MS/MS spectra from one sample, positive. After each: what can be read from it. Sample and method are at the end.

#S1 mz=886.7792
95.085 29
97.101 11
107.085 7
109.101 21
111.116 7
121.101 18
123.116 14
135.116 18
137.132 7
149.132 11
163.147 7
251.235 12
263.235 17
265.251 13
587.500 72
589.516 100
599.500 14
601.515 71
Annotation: triacylglycerol; TG 53:4; C56H100O6; [M+NH4]+. Retention time: 69.5 min.
Fragment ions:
- m/z 601.515 C39H69O4+
- m/z 599.500 C39H67O4+
- m/z 589.516 C38H69O4+
- m/z 587.500 C38H67O4+
- m/z 265.251 C18H33O+
- m/z 263.235 C18H31O+
- m/z 251.235 C17H31O+
- m/z 163.147 C12H19+
- m/z 149.132 C11H17+
- m/z 137.132 C10H17+
- m/z 135.116 C10H15+
- m/z 123.116 C9H15+
- m/z 121.101 C9H13+
- m/z 111.116 C8H15+
- m/z 109.101 C8H13+
- m/z 107.085 C8H11+
- m/z 97.101 C7H13+
- m/z 95.085 C7H11+

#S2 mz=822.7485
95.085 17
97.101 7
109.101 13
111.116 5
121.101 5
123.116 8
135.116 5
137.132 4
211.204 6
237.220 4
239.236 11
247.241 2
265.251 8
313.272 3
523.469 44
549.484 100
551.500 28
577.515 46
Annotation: [M+NH4]+ of TG 48:1, C51H96O6 (rule-based lipid annotation). Retention time: 69.7 min.
Fragment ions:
- m/z 577.515 C37H69O4+
- m/z 551.500 C35H67O4+
- m/z 549.484 C35H65O4+
- m/z 523.469 C33H63O4+
- m/z 265.251 C18H33O+
- m/z 239.236 C16H31O+
- m/z 237.220 C16H29O+
- m/z 211.204 C14H27O+
- m/z 137.132 C10H17+
- m/z 135.116 C10H15+
- m/z 123.116 C9H15+
- m/z 121.101 C9H13+
- m/z 111.116 C8H15+
- m/z 109.101 C8H13+
- m/z 97.101 C7H13+
- m/z 95.085 C7H11+

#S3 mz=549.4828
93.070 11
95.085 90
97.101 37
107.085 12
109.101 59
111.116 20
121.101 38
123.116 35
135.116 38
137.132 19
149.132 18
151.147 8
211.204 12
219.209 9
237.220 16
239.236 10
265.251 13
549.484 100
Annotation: C35H65O4+; most likely C35H66O5 as [M+H-H2O]+. No structure assigned. Class: Glycerolipids. Estimated probability 0.92. Retention time: 69.8 min.
Fragment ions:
- m/z 549.484 C35H65O4+ (precursor)
- m/z 265.251 C18H33O+
- m/z 239.236 C16H31O+
- m/z 237.220 C16H29O+
- m/z 219.209 C16H27+
- m/z 211.204 C14H27O+
- m/z 151.147 C11H19+
- m/z 149.132 C11H17+
- m/z 137.132 C10H17+
- m/z 135.116 C10H15+
- m/z 123.116 C9H15+
- m/z 121.101 C9H13+
- m/z 111.116 C8H15+
- m/z 109.101 C8H13+
- m/z 107.085 C8H11+
- m/z 97.101 C7H13+
- m/z 95.085 C7H11+
- m/z 93.070 C7H9+

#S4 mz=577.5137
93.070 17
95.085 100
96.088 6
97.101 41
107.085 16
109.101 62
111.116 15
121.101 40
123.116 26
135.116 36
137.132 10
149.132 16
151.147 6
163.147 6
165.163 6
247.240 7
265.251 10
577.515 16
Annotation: The ion is C37H69O4+. Class: Glycerolipids. Estimated probability 1.00. Retention time: 69.8 min.
Fragment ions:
- m/z 577.515 C37H69O4+ (precursor)
- m/z 265.251 C18H33O+
- m/z 247.240 C18H31+
- m/z 165.163 C12H21+
- m/z 163.147 C12H19+
- m/z 151.147 C11H19+
- m/z 149.132 C11H17+
- m/z 137.132 C10H17+
- m/z 135.116 C10H15+
- m/z 123.116 C9H15+
- m/z 121.101 C9H13+
- m/z 111.116 C8H15+
- m/z 109.101 C8H13+
- m/z 107.085 C8H11+
- m/z 97.101 C7H13+
- m/z 95.085 C7H11+
- m/z 93.070 C7H9+

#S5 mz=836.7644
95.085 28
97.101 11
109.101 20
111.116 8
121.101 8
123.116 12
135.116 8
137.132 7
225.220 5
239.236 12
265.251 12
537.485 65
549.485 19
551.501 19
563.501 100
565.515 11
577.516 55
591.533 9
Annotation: Level 3: TG 49:1 | C52H98O6 | [M+NH4]+. Retention time: 70.1 min.
Fragment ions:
- m/z 591.533 C38H71O4+
- m/z 577.516 C37H69O4+
- m/z 565.515 C36H69O4+
- m/z 563.501 C36H67O4+
- m/z 551.501 C35H67O4+
- m/z 549.485 C35H65O4+
- m/z 537.485 C34H65O4+
- m/z 265.251 C18H33O+
- m/z 239.236 C16H31O+
- m/z 225.220 C15H29O+
- m/z 137.132 C10H17+
- m/z 135.116 C10H15+
- m/z 123.116 C9H15+
- m/z 121.101 C9H13+
- m/z 111.116 C8H15+
- m/z 109.101 C8H13+
- m/z 97.101 C7H13+
- m/z 95.085 C7H11+

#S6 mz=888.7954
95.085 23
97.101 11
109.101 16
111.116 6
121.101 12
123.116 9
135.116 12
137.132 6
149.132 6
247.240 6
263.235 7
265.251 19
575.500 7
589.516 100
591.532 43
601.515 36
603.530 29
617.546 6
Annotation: triacylglycerol; TG 53:3; C56H102O6; [M+NH4]+. Retention time: 70.2 min.
Fragment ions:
- m/z 617.546 C40H73O4+
- m/z 603.530 C39H71O4+
- m/z 601.515 C39H69O4+
- m/z 591.532 C38H71O4+
- m/z 589.516 C38H69O4+
- m/z 575.500 C37H67O4+
- m/z 265.251 C18H33O+
- m/z 263.235 C18H31O+
- m/z 247.240 C18H31+
- m/z 149.132 C11H17+
- m/z 137.132 C10H17+
- m/z 135.116 C10H15+
- m/z 123.116 C9H15+
- m/z 121.101 C9H13+
- m/z 111.116 C8H15+
- m/z 109.101 C8H13+
- m/z 97.101 C7H13+
- m/z 95.085 C7H11+

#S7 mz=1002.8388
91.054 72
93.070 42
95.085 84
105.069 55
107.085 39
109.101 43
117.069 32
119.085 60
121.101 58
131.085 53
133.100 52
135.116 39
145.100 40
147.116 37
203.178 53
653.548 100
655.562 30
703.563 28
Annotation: Lipid: TG 62:9 (C65H108O6, [M+NH4]+). Retention time: 70.2 min.
Fragment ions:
- m/z 703.563 C47H75O4+
- m/z 655.562 C43H75O4+
- m/z 653.548 C43H73O4+
- m/z 203.178 C15H23+
- m/z 147.116 C11H15+
- m/z 145.100 C11H13+
- m/z 135.116 C10H15+
- m/z 133.100 C10H13+
- m/z 131.085 C10H11+
- m/z 121.101 C9H13+
- m/z 119.085 C9H11+
- m/z 117.069 C9H9+
- m/z 109.101 C8H13+
- m/z 107.085 C8H11+
- m/z 105.069 C8H9+
- m/z 95.085 C7H11+
- m/z 93.070 C7H9+
- m/z 91.054 C7H7+

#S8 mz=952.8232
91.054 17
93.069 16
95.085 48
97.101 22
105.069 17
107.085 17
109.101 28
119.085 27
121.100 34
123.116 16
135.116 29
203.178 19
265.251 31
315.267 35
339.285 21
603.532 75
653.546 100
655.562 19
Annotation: Lipid: TG 58:6 (C61H106O6, [M+NH4]+). Retention time: 70.4 min.
Fragment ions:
- m/z 655.562 C43H75O4+
- m/z 653.546 C43H73O4+
- m/z 603.532 C39H71O4+
- m/z 315.267 C22H35O+
- m/z 265.251 C18H33O+
- m/z 203.178 C15H23+
- m/z 135.116 C10H15+
- m/z 123.116 C9H15+
- m/z 121.100 C9H13+
- m/z 119.085 C9H11+
- m/z 109.101 C8H13+
- m/z 107.085 C8H11+
- m/z 105.069 C8H9+
- m/z 97.101 C7H13+
- m/z 95.085 C7H11+
- m/z 93.069 C7H9+
- m/z 91.054 C7H7+

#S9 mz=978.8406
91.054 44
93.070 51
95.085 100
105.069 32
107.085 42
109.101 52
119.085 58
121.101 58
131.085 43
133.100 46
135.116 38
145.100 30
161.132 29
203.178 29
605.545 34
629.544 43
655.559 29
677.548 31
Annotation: Lipid: TG 60:7 (C63H108O6, [M+NH4]+). Retention time: 70.8 min.
Fragment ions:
- m/z 677.548 C45H73O4+
- m/z 203.178 C15H23+
- m/z 161.132 C12H17+
- m/z 145.100 C11H13+
- m/z 135.116 C10H15+
- m/z 133.100 C10H13+
- m/z 131.085 C10H11+
- m/z 121.101 C9H13+
- m/z 119.085 C9H11+
- m/z 109.101 C8H13+
- m/z 107.085 C8H11+
- m/z 105.069 C8H9+
- m/z 95.085 C7H11+
- m/z 93.070 C7H9+
- m/z 91.054 C7H7+

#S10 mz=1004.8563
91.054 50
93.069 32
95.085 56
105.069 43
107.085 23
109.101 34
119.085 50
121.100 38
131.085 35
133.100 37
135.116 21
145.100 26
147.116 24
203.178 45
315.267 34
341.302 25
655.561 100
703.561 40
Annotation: [M+NH4]+ of TG 62:8, C65H110O6 (rule-based lipid annotation). Only the total of carbons and double bonds is known. Retention time: 70.9 min.
Fragment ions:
- m/z 703.561 C47H75O4+
- m/z 655.561 C43H75O4+
- m/z 341.302 C21H41O3+
- m/z 315.267 C22H35O+
- m/z 203.178 C15H23+
- m/z 147.116 C11H15+
- m/z 145.100 C11H13+
- m/z 135.116 C10H15+
- m/z 133.100 C10H13+
- m/z 131.085 C10H11+
- m/z 121.100 C9H13+
- m/z 119.085 C9H11+
- m/z 109.101 C8H13+
- m/z 107.085 C8H11+
- m/z 105.069 C8H9+
- m/z 95.085 C7H11+
- m/z 93.069 C7H9+
- m/z 91.054 C7H7+

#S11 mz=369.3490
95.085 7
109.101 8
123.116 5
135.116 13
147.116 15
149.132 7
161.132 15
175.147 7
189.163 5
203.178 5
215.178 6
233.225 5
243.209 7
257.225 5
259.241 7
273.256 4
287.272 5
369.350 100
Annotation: The ion is C27H45+. Class: Steroids and steroid derivatives. Estimated probability 1.00. Retention time: 71.0 min.
Fragment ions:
- m/z 369.350 C27H45+ (precursor)
- m/z 287.272 C21H35+ (loss of C6H10)
- m/z 273.256 C20H33+ (loss of C7H12)
- m/z 259.241 C19H31+ (loss of C8H14)
- m/z 257.225 C19H29+ (loss of C8H16)
- m/z 243.209 C18H27+ (loss of C9H18)
- m/z 233.225 C17H29+ (loss of C10H16)
- m/z 215.178 C16H23+ (loss of C11H22)
- m/z 203.178 C15H23+ (loss of C12H22)
- m/z 189.163 C14H21+ (loss of C13H24)
- m/z 175.147 C13H19+ (loss of C14H26)
- m/z 161.132 C12H17+
- m/z 149.132 C11H17+
- m/z 147.116 C11H15+
- m/z 135.116 C10H15+
- m/z 123.116 C9H15+
- m/z 109.101 C8H13+
- m/z 95.085 C7H11+

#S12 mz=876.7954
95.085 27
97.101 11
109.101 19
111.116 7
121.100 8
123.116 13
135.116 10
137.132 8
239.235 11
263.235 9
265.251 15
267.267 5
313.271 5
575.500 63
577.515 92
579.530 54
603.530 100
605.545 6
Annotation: [M+NH4]+ of TG 52:2, C55H102O6 (rule-based lipid annotation). Sum composition; the individual chains are not resolved. Retention time: 71.0 min.
Fragment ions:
- m/z 605.545 C39H73O4+
- m/z 603.530 C39H71O4+
- m/z 579.530 C37H71O4+
- m/z 577.515 C37H69O4+
- m/z 575.500 C37H67O4+
- m/z 313.271 C19H37O3+
- m/z 267.267 C18H35O+
- m/z 265.251 C18H33O+
- m/z 263.235 C18H31O+
- m/z 239.235 C16H31O+
- m/z 137.132 C10H17+
- m/z 135.116 C10H15+
- m/z 123.116 C9H15+
- m/z 121.100 C9H13+
- m/z 111.116 C8H15+
- m/z 109.101 C8H13+
- m/z 97.101 C7H13+
- m/z 95.085 C7H11+

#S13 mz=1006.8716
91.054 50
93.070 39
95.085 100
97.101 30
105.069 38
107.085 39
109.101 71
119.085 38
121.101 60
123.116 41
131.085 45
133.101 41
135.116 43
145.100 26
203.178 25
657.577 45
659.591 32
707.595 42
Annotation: Level 3: TG 62:7 | C65H112O6 | [M+NH4]+. Retention time: 71.3 min.
Fragment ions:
- m/z 707.595 C47H79O4+
- m/z 657.577 C43H77O4+
- m/z 203.178 C15H23+
- m/z 145.100 C11H13+
- m/z 135.116 C10H15+
- m/z 133.101 C10H13+
- m/z 131.085 C10H11+
- m/z 123.116 C9H15+
- m/z 121.101 C9H13+
- m/z 119.085 C9H11+
- m/z 109.101 C8H13+
- m/z 107.085 C8H11+
- m/z 105.069 C8H9+
- m/z 97.101 C7H13+
- m/z 95.085 C7H11+
- m/z 93.070 C7H9+
- m/z 91.054 C7H7+

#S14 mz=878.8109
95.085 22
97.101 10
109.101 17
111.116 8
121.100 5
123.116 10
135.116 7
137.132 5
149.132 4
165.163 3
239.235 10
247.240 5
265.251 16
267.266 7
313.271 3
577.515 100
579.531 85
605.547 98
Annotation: triacylglycerol; TG 52:1; C55H104O6; [M+NH4]+. Retention time: 71.5 min.
Fragment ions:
- m/z 605.547 C39H73O4+
- m/z 579.531 C37H71O4+
- m/z 577.515 C37H69O4+
- m/z 267.266 C18H35O+
- m/z 265.251 C18H33O+
- m/z 247.240 C18H31+
- m/z 239.235 C16H31O+
- m/z 149.132 C11H17+
- m/z 137.132 C10H17+
- m/z 135.116 C10H15+
- m/z 123.116 C9H15+
- m/z 121.100 C9H13+
- m/z 111.116 C8H15+
- m/z 109.101 C8H13+
- m/z 97.101 C7H13+
- m/z 95.085 C7H11+

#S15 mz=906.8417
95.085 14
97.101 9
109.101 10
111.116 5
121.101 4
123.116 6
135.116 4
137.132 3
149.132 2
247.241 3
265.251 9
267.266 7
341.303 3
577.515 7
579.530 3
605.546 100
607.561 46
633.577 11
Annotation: triacylglycerol; TG 54:1; C57H108O6; [M+NH4]+. Only the total of carbons and double bonds is known. Retention time: 72.3 min.
Fragment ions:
- m/z 633.577 C41H77O4+
- m/z 607.561 C39H75O4+
- m/z 605.546 C39H73O4+
- m/z 577.515 C37H69O4+
- m/z 267.266 C18H35O+
- m/z 265.251 C18H33O+
- m/z 135.116 C10H15+
- m/z 123.116 C9H15+
- m/z 111.116 C8H15+
- m/z 109.101 C8H13+
- m/z 97.101 C7H13+
- m/z 95.085 C7H11+

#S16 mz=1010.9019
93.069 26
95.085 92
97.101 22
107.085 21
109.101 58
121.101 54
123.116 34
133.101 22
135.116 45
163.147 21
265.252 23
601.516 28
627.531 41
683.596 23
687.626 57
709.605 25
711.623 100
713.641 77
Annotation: Level 3: TG 62:5 | C65H116O6 | [M+NH4]+. Retention time: 72.3 min.
Fragment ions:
- m/z 713.641 C47H85O4+
- m/z 711.623 C47H83O4+
- m/z 687.626 C45H83O4+
- m/z 683.596 C45H79O4+
- m/z 627.531 C41H71O4+
- m/z 601.516 C39H69O4+
- m/z 265.252 C18H33O+
- m/z 163.147 C12H19+
- m/z 135.116 C10H15+
- m/z 133.101 C10H13+
- m/z 123.116 C9H15+
- m/z 121.101 C9H13+
- m/z 109.101 C8H13+
- m/z 107.085 C8H11+
- m/z 97.101 C7H13+
- m/z 95.085 C7H11+
- m/z 93.069 C7H9+

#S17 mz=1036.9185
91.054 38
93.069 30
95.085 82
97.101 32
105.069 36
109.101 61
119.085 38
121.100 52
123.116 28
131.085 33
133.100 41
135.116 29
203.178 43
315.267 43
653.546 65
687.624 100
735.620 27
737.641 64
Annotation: C67H122NO6+; most likely C67H118O6 as [M+NH4]+. No structure assigned. Class: Glycerolipids. Estimated probability 0.96. Retention time: 72.6 min.
Fragment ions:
- m/z 737.641 C49H85O4+
- m/z 687.624 C45H83O4+
- m/z 653.546 C43H73O4+
- m/z 315.267 C22H35O+
- m/z 203.178 C15H23+
- m/z 135.116 C10H15+
- m/z 133.100 C10H13+
- m/z 131.085 C10H11+
- m/z 123.116 C9H15+
- m/z 121.100 C9H13+
- m/z 119.085 C9H11+
- m/z 109.101 C8H13+
- m/z 105.069 C8H9+
- m/z 97.101 C7H13+
- m/z 95.085 C7H11+
- m/z 93.069 C7H9+
- m/z 91.054 C7H7+

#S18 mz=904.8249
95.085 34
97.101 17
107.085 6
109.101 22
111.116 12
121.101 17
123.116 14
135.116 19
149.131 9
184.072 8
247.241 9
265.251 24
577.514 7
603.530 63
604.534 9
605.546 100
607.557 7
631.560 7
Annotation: Level 3: TG 54:2 | C57H106O6 | [M+NH4]+. Retention time: 72.6 min.
Fragment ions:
- m/z 605.546 C39H73O4+
- m/z 603.530 C39H71O4+
- m/z 577.514 C37H69O4+
- m/z 265.251 C18H33O+
- m/z 247.241 C18H31+
- m/z 149.131 C11H17+
- m/z 135.116 C10H15+
- m/z 123.116 C9H15+
- m/z 121.101 C9H13+
- m/z 111.116 C8H15+
- m/z 109.101 C8H13+
- m/z 107.085 C8H11+
- m/z 97.101 C7H13+
- m/z 95.085 C7H11+

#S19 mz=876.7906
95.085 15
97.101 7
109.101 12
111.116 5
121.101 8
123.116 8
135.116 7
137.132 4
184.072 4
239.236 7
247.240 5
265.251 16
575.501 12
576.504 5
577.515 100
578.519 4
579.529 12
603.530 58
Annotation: C55H106NO6+; most likely C55H102O6 as [M+NH4]+. No structure assigned. Estimated probability 0.98. Retention time: 72.7 min.
Fragment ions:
- m/z 603.530 C39H71O4+
- m/z 577.515 C37H69O4+
- m/z 575.501 C37H67O4+
- m/z 265.251 C18H33O+
- m/z 247.240 C18H31+
- m/z 239.236 C16H31O+
- m/z 137.132 C10H17+
- m/z 135.116 C10H15+
- m/z 123.116 C9H15+
- m/z 121.101 C9H13+
- m/z 111.116 C8H15+
- m/z 109.101 C8H13+
- m/z 97.101 C7H13+
- m/z 95.085 C7H11+

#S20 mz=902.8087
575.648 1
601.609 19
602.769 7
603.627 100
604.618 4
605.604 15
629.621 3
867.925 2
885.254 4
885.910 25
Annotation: The ion is C57H108NO6+. Estimated probability 0.93. Retention time: 73.1 min.

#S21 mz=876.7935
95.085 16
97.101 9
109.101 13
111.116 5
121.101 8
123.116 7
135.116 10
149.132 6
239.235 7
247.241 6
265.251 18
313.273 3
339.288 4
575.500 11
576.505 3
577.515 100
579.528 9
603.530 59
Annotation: [M+NH4]+ of TG 52:2, C55H102O6 (rule-based lipid annotation). Retention time: 73.7 min.
Fragment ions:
- m/z 603.530 C39H71O4+
- m/z 577.515 C37H69O4+
- m/z 575.500 C37H67O4+
- m/z 265.251 C18H33O+
- m/z 247.241 C18H31+
- m/z 239.235 C16H31O+
- m/z 149.132 C11H17+
- m/z 135.116 C10H15+
- m/z 123.116 C9H15+
- m/z 121.101 C9H13+
- m/z 111.116 C8H15+
- m/z 109.101 C8H13+
- m/z 97.101 C7H13+
- m/z 95.085 C7H11+

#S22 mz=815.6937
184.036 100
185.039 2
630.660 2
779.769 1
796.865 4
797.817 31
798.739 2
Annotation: The ion is C47H96N2O6P+. Estimated probability 0.97. Retention time: 73.9 min.
Fragment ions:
- m/z 184.036 C4H11NO5P+

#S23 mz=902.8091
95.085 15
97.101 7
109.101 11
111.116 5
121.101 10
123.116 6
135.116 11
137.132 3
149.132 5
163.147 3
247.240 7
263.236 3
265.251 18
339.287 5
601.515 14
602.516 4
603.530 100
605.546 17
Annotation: [M+NH4]+ of TG 54:3, C57H104O6 (rule-based lipid annotation). Only the total of carbons and double bonds is known. Retention time: 74.1 min.
Fragment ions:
- m/z 605.546 C39H73O4+
- m/z 603.530 C39H71O4+
- m/z 601.515 C39H69O4+
- m/z 339.287 C21H39O3+
- m/z 265.251 C18H33O+
- m/z 247.240 C18H31+
- m/z 149.132 C11H17+
- m/z 135.116 C10H15+
- m/z 123.116 C9H15+
- m/z 121.101 C9H13+
- m/z 111.116 C8H15+
- m/z 109.101 C8H13+
- m/z 97.101 C7H13+
- m/z 95.085 C7H11+

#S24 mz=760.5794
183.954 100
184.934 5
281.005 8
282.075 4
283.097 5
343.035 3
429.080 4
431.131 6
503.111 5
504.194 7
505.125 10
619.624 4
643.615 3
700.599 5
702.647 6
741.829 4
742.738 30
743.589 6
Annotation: The ion is C42H83NO8P+. Class: Glycerophospholipids. Estimated probability 0.92. Retention time: 78.4 min.

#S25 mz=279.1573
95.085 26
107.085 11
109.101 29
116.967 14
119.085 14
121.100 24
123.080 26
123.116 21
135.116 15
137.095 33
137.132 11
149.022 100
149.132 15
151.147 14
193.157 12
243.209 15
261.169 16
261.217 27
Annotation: C16H23O4+; most likely C16H22O4 as [M+H]+. No structure assigned. Class: Benzene and substituted derivatives. Estimated probability 1.00. Retention time: 79.0 min.
Fragment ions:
- m/z 193.157 C13H21O+ (loss of C3H2O3)
- m/z 151.147 C11H19+ (loss of C5H4O4)
- m/z 149.132 C11H17+ (loss of C5H6O4)
- m/z 149.022 C8H5O3+ (loss of C8H18O)
- m/z 137.132 C10H17+ (loss of C6H6O4)
- m/z 137.095 C9H13O+ (loss of C7H10O3)
- m/z 135.116 C10H15+ (loss of C6H8O4)
- m/z 123.116 C9H15+ (loss of C7H8O4)
- m/z 123.080 C8H11O+ (loss of C8H12O3)
- m/z 121.100 C9H13+ (loss of C7H10O4)
- m/z 119.085 C9H11+ (loss of C7H12O4)
- m/z 109.101 C8H13+ (loss of C8H10O4)
- m/z 107.085 C8H11+ (loss of C8H12O4)
- m/z 95.085 C7H11+ (loss of C9H12O4)
Possible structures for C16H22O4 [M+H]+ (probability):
- Dibutyl phthalate, CCCCOC(=O)c1ccccc1C(=O)OCCCC: 0.28
- Diisobutyl phthalate, CC(C)COC(=O)c1ccccc1C(=O)OCC(C)C: 0.08
- MEHP, CCCCC(CC)COC(=O)c1ccccc1C(=O)O: 0.06
- Octyl hydrogen phthalate, CCCCCCCCOC(=O)c1ccccc1C(=O)O: 0.04
- not listed: 0.54

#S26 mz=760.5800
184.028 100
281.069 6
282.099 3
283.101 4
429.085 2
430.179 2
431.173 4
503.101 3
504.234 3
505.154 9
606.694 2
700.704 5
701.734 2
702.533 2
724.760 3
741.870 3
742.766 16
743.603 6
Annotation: The ion is C42H83NO8P+. Class: Glycerophospholipids. Estimated probability 0.91. Retention time: 79.5 min.
Fragment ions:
- m/z 184.028 C8H9O3P+•

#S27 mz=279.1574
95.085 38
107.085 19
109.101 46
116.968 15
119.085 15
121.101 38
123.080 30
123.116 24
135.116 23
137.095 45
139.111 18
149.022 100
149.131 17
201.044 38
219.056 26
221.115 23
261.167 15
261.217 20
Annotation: C16H23O4+; most likely C16H22O4 as [M+H]+. No structure assigned. Class: Benzene and substituted derivatives. Estimated probability 0.99. Retention time: 84.7 min.
Fragment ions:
- m/z 149.131 C11H17+ (loss of C5H6O4)
- m/z 149.022 C8H5O3+ (loss of C8H18O)
- m/z 139.111 C9H15O+ (loss of C7H8O3)
- m/z 137.095 C9H13O+ (loss of C7H10O3)
- m/z 135.116 C10H15+ (loss of C6H8O4)
- m/z 123.116 C9H15+ (loss of C7H8O4)
- m/z 123.080 C8H11O+ (loss of C8H12O3)
- m/z 121.101 C9H13+ (loss of C7H10O4)
- m/z 119.085 C9H11+ (loss of C7H12O4)
- m/z 109.101 C8H13+ (loss of C8H10O4)
- m/z 107.085 C8H11+ (loss of C8H12O4)
- m/z 95.085 C7H11+ (loss of C9H12O4)
Possible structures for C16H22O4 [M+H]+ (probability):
- Dibutyl phthalate, CCCCOC(=O)c1ccccc1C(=O)OCCCC: 0.20
- Diisobutyl phthalate, CC(C)COC(=O)c1ccccc1C(=O)OCC(C)C: 0.06
- not listed: 0.74

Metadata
Organism: Mus musculus
MS platform: LTQ Orbitrap Velos Pro
Study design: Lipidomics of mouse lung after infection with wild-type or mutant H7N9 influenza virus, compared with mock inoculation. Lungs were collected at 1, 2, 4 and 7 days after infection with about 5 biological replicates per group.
Sample metadata: material: lung; method: lipidomics LC-MS/MS positive mode, LTQ Orbitrap Velos Pro; time: 4 days
Title: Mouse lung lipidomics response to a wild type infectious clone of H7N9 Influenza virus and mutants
Tags: omics, lipidomics, H7N9
